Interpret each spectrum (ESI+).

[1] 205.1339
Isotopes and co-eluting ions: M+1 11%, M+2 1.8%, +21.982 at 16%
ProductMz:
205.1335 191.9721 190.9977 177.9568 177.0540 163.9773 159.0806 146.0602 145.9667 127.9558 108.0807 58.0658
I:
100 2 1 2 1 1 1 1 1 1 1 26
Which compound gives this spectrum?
C12H17N2O+; most likely C12H16N2O as [M+H]+. No structure assigned. Retention 290 s. CE 40.
Structure candidates for C12H16N2O [M+H]+, most likely first: N-Methylcytisine, CN1CC2CC(C1)c1cccc(=O)n1C2: 49% | something else: 51%

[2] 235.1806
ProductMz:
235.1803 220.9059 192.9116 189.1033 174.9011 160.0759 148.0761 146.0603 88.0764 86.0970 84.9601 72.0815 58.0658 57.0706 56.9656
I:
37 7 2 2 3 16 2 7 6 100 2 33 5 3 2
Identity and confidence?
Main product ions: 86.0970 C5H12N+, 72.0815 C4H10N+. C14H23N2O+; most likely C14H22N2O as [M+H]+. No structure assigned. Class: Carboxylic acids and derivatives. Retention 291 s. CE 40.

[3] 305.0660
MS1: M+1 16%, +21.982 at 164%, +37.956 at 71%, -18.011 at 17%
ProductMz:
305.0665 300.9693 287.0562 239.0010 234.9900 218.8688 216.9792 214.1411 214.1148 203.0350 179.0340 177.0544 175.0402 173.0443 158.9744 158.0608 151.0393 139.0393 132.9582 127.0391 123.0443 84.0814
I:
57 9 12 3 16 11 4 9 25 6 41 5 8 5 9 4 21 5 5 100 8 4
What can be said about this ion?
Assigned ions: 179.0340 C9H7O4+, 151.0393 C8H7O3+, 127.0391 C6H7O3+. C15H13O7+; most likely C15H12O7 as [M+H]+. No structure assigned. Retention 291 s. CE 40.
Structure candidates for C15H12O7 [M+H]+, most likely first: O=C1c2c(O)cc(O)cc2OC(c2c(O)cccc2O)C1O: 7% | OC1=Cc2c(O)cc(O)cc2OC1(O)c1ccc(O)c(O)c1: 6% | Oc1cc(O)c2c(c1)OC1c3c(O)cc(O)cc3OC2C1O (in silico): 4% | O=C1c2c(O)cc(O)cc2OCC1c1c(O)cc(O)cc1O (in silico): 3% | something else: 80%

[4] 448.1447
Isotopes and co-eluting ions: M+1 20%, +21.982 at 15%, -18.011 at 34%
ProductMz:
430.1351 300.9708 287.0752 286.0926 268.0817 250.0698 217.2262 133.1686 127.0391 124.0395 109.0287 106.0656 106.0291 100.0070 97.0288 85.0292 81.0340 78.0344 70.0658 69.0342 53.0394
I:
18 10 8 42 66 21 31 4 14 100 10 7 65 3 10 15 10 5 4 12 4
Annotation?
Fragments: 430.1351 C18H24NO11+, 286.0926 C12H16NO7+, 268.0817 C12H14NO6+, 124.0395 C6H6NO2+, 106.0291 C6H4NO+, 85.0292 C4H5O2+. C18H26NO12+; most likely C18H25NO12 as [M+H]+. No structure assigned. Retention 292 s. CE 40.

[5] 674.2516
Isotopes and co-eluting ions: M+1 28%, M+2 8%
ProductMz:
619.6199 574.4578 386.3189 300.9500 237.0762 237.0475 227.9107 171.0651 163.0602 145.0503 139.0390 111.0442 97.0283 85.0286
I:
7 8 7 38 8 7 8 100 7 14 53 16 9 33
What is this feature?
Assigned ions: 171.0651 C8H11O4+, 139.0390 C7H7O3+, 111.0442 C6H7O2+, 85.0286 C4H5O2+. C26H44NO19+; most likely C26H40O19 as [M+NH4]+. No structure assigned. Retention 294 s. CE 40.

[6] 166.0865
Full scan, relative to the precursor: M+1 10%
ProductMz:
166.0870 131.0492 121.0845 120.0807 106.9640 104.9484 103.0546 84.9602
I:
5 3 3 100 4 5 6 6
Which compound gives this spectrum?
Assigned ions: 120.0807 C8H10N+, 103.0546 C8H7+. The ion is C9H12NO2+. Retention 295 s. CE 40.

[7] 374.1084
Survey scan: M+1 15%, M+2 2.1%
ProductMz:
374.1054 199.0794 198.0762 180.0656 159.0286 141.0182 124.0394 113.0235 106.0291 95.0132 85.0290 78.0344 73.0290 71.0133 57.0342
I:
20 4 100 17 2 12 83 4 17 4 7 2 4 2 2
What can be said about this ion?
Peaks explained: 198.0762 C9H12NO4+, 180.0656 C9H10NO3+, 124.0394 C6H6NO2+, 106.0291 C6H4NO+. The ion is C15H20NO10+. Class: Organooxygen compounds. Retention 297 s. CE 40.

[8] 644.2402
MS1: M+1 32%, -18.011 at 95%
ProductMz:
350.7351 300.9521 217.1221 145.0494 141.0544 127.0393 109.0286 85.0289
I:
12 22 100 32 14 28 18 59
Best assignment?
Fragments: 217.1221 C14H17O2+, 145.0494 C6H9O4+, 85.0289 C4H5O2+. Ion formula probably C25H42NO18+. Retention 298 s. CE 40.

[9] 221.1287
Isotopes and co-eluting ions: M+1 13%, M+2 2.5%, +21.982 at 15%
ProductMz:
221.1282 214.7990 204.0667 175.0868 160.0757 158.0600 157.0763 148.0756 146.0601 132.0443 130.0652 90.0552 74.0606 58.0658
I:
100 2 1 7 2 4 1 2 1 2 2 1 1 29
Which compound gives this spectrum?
Fragments: 175.0868 C10H11N2O+, 158.0600 C10H8NO+, 58.0658 C3H8N+. C12H17N2O2+; most likely C12H16N2O2 as [M+H]+. No structure assigned. Retention 299 s. CE 40.
Structure candidates for C12H16N2O2 [M+H]+, most likely first: O=c1cccc2n1CC1CC2CN(CO)C1: 46% | C[N+]1([O-])CC2CC(C1)c1cccc(=O)n1C2: 3% | something else: 51%

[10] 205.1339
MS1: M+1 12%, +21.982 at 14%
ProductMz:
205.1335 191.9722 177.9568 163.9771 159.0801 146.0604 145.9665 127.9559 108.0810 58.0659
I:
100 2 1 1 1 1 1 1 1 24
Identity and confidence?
C12H17N2O+; most likely C12H16N2O as [M+H]+. No structure assigned. Retention 300 s. CE 40.
Structure candidates for C12H16N2O [M+H]+, most likely first: N-Methylcytisine, CN1CC2CC(C1)c1cccc(=O)n1C2: 49% | something else: 51%

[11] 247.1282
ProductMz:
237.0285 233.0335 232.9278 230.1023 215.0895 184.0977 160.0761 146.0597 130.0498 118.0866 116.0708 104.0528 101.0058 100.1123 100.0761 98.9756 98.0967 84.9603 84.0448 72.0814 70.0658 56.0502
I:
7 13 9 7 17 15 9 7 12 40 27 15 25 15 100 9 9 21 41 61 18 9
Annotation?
Assigned ions: 118.0866 C5H12NO2+, 100.0761 C5H10NO+, 84.0448 C4H6NO+, 72.0814 C4H10N+. C10H19N2O5+; most likely C10H18N2O5 as [M+H]+. No structure assigned. Retention 302 s. CE 40.
Structure candidates for C10H18N2O5 [M+H]+, most likely first: gamma-glutamylvaline, CC(C)C(NC(=O)CCC(N)C(=O)O)C(=O)O: 14% | 2-amino-5-[[(1S)-1-carboxybutyl]amino]-5-oxopentanoic acid, CCCC(NC(=O)CCC(N)C(=O)O)C(=O)O: 6% | something else: 80%

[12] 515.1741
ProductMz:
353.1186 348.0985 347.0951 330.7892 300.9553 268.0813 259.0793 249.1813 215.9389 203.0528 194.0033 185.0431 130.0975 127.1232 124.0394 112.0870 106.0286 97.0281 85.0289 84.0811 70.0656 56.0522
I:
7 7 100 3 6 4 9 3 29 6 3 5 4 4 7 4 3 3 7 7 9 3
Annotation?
Fragments: 347.0951 C12H20NaO10+, 259.0793 C9H16NaO7+, 203.0528 C6H12NaO6+, 85.0289 C4H5O2+. C21H32NaO13+; most likely C21H32O13 as [M+Na]+. No structure assigned. Retention 302 s. CE 40.

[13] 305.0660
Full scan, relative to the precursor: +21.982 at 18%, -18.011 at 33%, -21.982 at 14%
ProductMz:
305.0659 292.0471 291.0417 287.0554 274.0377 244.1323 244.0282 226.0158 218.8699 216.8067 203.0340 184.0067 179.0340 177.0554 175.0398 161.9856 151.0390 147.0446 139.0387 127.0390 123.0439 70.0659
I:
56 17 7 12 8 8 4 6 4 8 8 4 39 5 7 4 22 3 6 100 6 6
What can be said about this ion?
Peaks explained: 179.0340 C9H7O4+, 127.0390 C6H7O3+. C15H13O7+; most likely C15H12O7 as [M+H]+. No structure assigned. Retention 302 s. CE 40.

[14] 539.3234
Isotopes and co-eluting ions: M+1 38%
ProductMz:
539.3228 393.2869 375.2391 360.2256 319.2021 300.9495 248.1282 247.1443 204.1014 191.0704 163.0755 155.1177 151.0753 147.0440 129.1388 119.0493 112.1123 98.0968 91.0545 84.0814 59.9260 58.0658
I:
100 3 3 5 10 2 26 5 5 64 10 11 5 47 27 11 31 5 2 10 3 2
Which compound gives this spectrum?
Fragment formulas: 191.0704 C11H11O3+, 147.0440 C9H7O2+, 129.1388 C7H17N2+, 112.1123 C7H14N+. C30H43N4O5+; most likely C30H42N4O5 as [M+H]+. No structure assigned. Retention 303 s. CE 40.
Structure candidates for C30H42N4O5 [M+H]+, most likely first: COc1ccc(C=CC(=O)N2CCCCNCCCNC(c3ccc(O)cc3)CC(=O)NCCC2)cc1OC (in silico): 13% | something else: 87%

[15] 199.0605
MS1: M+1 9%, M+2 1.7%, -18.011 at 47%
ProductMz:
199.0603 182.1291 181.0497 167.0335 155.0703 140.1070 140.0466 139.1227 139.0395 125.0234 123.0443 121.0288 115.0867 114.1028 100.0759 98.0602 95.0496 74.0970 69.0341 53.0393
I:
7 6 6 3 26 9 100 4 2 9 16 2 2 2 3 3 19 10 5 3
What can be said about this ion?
Level 3: C9H10O5 | [M+H]+ | Syringic acid or isomer | c1c(C(=O)O)cc(OC)c(O)c1OC. Retention 305 s. CE 40.

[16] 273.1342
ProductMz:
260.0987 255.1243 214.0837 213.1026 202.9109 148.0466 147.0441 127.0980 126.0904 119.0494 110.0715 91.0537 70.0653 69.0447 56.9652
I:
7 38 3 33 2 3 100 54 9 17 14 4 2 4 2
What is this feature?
Main product ions: 255.1243 C14H15N4O+, 147.0441 C9H7O2+, 127.0980 C5H11N4+. C14H17N4O2+; most likely C14H16N4O2 as [M+H]+. No structure assigned. Class: Cinnamic acids and derivatives. Retention 306 s. CE 40.

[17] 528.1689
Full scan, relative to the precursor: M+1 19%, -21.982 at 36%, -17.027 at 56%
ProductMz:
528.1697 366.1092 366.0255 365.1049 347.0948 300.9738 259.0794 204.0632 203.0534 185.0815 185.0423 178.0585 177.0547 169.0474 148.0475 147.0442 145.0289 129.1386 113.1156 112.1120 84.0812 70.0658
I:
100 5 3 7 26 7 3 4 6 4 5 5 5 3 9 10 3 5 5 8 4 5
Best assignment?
Fragment formulas: 347.0948 C12H20NaO10+, 147.0442 C9H7O2+. C21H31NNaO13+; most likely C21H31NO13 as [M+Na]+. No structure assigned. Retention 306 s. CE 40.

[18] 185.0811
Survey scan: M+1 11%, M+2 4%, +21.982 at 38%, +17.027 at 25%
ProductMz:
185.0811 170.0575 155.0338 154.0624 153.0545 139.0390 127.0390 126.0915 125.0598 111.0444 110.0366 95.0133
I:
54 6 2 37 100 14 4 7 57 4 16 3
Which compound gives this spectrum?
Assigned ions: 153.0545 C8H9O3+, 139.0390 C7H7O3+, 127.0390 C6H7O3+, 125.0598 C7H9O2+, 111.0444 C6H7O2+, 95.0133 C5H3O2+. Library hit: 3,4,5-Trimethoxyphenol; C9H12O4; [M+H]+; COc1cc(O)cc(OC)c1OC. Retention 307 s. CE 40.

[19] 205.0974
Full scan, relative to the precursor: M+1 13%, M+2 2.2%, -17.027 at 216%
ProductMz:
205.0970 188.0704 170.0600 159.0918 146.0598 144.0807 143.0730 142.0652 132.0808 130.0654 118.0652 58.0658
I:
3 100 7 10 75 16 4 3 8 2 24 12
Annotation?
Assigned ions: 188.0704 C11H10NO2+, 146.0598 C9H8NO+, 118.0652 C8H8N+. Tryptophan, C11H12N2O2, [M+H]+, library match (level 2). SMILES c1cccc2c(CC(N)C(=O)O)c[nH]c12 Ambiguous: O=C(O)CNCc1c[nH]c2ccccc12 fits too. Retention 311 s. CE 40.

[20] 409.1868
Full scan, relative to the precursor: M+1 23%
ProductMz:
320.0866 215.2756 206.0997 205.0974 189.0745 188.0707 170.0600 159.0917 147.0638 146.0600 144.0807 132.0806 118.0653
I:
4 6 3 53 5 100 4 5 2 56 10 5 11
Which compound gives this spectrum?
The ion is C22H25N4O4+. Retention 314 s. CE 40.

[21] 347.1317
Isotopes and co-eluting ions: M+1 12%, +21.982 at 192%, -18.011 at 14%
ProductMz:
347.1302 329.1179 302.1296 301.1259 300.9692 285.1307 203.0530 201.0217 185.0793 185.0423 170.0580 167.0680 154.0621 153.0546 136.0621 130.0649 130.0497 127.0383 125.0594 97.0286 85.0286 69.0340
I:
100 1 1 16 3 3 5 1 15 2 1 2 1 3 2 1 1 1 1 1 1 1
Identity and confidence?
Peaks explained: 301.1259 C12H22NaO7+, 185.0793 C7H14NaO4+. C13H24NaO9+; most likely C13H24O9 as [M+Na]+. No structure assigned. Retention 314 s. CE 40.

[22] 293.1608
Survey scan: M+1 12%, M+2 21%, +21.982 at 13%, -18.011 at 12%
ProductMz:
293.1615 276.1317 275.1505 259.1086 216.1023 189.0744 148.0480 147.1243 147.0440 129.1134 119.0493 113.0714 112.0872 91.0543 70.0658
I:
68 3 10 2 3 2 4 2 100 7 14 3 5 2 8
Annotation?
Peaks explained: 147.0440 C9H7O2+, 119.0493 C8H7O+. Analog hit: Coumaroyl agmatine | NC(N)=NCCCCNC(=O)C=Cc1ccc(O)cc1 | [M+H]+ | delta +15.9949 | +O. Formula C14H20N4O3, [M+H]+. The scaffold is a hypothesis. Retention 316 s. CE 40.

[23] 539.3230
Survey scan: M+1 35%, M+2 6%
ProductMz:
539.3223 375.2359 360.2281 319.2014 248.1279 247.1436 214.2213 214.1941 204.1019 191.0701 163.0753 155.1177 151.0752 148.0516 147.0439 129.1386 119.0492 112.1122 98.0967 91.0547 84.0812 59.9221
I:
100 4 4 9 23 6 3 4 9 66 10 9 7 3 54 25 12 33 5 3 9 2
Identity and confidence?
Main product ions: 191.0701 C11H11O3+, 147.0439 C9H7O2+, 129.1386 C7H17N2+, 112.1122 C7H14N+. C30H43N4O5+; most likely C30H42N4O5 as [M+H]+. No structure assigned. Retention 317 s. CE 40.
Structure candidates for C30H42N4O5 [M+H]+, most likely first: COc1ccc(C=CC(=O)N2CCCCNCCCNC(c3ccc(O)cc3)CC(=O)NCCC2)cc1OC (in silico): 13% | something else: 87%

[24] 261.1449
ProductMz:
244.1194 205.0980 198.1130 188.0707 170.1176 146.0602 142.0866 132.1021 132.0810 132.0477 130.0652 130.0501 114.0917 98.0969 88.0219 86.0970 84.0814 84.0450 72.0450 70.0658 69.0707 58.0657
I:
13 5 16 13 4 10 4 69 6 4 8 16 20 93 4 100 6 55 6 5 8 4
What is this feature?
Losses: C5H7NO3 (pyroglutamic acid) to 132.1021. Marker ions: 86.0970 leucine/isoleucine immonium. Formula C11H20N2O5, ion [M+H]+. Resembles gamma-Glutamylleucine (OC(=O)C(N)CCC(=O)NC(CC(C)C)C(=O)O) but not peak for peak; possibly an isomer. Retention 319 s. CE 40.

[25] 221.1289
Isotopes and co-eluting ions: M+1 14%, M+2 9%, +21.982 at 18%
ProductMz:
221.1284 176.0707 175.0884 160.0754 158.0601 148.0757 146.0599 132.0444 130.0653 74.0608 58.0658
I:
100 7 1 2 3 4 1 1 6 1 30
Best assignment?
Assigned ions: 176.0707 C10H10NO2+, 148.0757 C9H10NO+, 130.0653 C9H8N+, 58.0658 C3H8N+. C12H17N2O2+; most likely C12H16N2O2 as [M+H]+. No structure assigned. Retention 320 s. CE 40.
Structure candidates for C12H16N2O2 [M+H]+, most likely first: O=c1cccc2n1CC1CC2CN(CO)C1: 46% | C[N+]1([O-])CC2CC(C1)c1cccc(=O)n1C2: 3% | something else: 51%

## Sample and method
Source: Triticum aestivum
MS platform: Thermo Q Exactive HF-X Orbitrap
Method: positive polarity, C18
Extract: 80% methanol
Material: grain
Strain: Zhengmai 7698
Sample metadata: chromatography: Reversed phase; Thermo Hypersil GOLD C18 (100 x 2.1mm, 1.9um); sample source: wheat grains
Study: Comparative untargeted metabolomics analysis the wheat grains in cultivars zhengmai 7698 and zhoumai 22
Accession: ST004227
